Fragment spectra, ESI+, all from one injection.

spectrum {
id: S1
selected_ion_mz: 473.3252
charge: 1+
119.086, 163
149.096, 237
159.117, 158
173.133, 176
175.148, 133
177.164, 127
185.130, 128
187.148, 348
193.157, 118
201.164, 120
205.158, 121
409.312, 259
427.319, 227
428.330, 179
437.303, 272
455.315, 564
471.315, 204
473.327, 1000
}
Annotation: Assigned ions: 455.315 C29H43O4+, 437.303 C29H41O3+, 427.319 C28H43O3+, 409.312 C28H41O2+, 187.148 C14H19+, 149.096 C10H13O+. Likely formula C29H44O5 ([M+H]+, ion C29H45O5+). (p = 0.84). RT 5.2 min.

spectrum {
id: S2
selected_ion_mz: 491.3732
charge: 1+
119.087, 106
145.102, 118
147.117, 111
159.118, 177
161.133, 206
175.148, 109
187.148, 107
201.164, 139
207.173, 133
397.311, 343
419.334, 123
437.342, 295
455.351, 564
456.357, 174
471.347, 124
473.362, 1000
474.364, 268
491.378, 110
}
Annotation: Main product ions: 473.362 C30H49O4+, 455.351 C30H47O3+. Composition C30H51O5+; not identified further. (p = 1.00). RT 5.5 min.

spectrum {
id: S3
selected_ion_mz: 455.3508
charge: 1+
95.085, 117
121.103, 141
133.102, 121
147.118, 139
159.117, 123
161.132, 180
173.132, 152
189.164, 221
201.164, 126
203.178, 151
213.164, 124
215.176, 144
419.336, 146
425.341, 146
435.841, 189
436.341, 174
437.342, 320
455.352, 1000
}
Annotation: Fragments: 437.342 C30H45O2+, 189.164 C14H21+. Composition C30H47O3+; not identified further. (p = 0.91). RT 5.5 min.

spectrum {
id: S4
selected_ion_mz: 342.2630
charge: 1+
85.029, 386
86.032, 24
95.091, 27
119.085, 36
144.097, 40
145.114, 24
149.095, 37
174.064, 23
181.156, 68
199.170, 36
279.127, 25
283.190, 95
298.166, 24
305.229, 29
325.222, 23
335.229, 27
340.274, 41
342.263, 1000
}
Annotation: Fragment formulas: 283.190 C16H27O4+, 85.029 C4H5O2+. Composition C19H36NO4+; not identified further. Likely class: Fatty Acyls. (p = 0.97). RT 5.5 min.

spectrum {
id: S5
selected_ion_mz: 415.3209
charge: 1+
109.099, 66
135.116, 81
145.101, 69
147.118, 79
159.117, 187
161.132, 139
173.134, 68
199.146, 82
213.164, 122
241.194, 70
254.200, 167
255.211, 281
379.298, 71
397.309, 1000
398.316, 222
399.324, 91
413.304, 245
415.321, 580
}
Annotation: Fragments: 397.309 C27H41O2+, 255.211 C19H27+. Composition C27H43O3+; not identified further. (p = 1.00). RT 5.6 min.

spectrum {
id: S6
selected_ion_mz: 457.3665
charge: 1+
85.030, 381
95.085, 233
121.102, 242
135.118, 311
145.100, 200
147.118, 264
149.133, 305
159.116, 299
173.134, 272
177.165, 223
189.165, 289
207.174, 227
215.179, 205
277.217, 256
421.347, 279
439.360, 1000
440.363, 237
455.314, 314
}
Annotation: Assigned ions: 439.360 C30H47O2+, 135.118 C10H15+, 85.030 C4H5O2+. Composition C30H49O3+; not identified further. (p = 0.97). RT 5.6 min.

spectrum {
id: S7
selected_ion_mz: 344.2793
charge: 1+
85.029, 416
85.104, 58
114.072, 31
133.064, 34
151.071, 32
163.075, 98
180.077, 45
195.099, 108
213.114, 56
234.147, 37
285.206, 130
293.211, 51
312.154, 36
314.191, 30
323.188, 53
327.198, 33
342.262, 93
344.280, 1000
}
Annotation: Peaks explained: 285.206 C16H29O4+, 163.075 C10H11O2+, 85.029 C4H5O2+. Composition C19H38NO4+; not identified further. (p = 0.95). RT 5.6 min.

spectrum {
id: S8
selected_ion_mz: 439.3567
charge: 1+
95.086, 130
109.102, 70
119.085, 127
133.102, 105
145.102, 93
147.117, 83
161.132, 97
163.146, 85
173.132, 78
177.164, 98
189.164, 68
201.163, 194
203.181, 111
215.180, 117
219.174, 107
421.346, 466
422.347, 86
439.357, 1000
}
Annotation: Peaks explained: 421.346 C30H45O+, 201.163 C15H21+, 119.085 C9H11+, 95.086 C7H11+. Composition C30H47O2+; not identified further. (p = 1.00). RT 5.7 min.

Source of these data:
Organism: Mus musculus
Mass spectrometer: maXis
Sample: material: cecum; treatment: saline, Streptococcus
Data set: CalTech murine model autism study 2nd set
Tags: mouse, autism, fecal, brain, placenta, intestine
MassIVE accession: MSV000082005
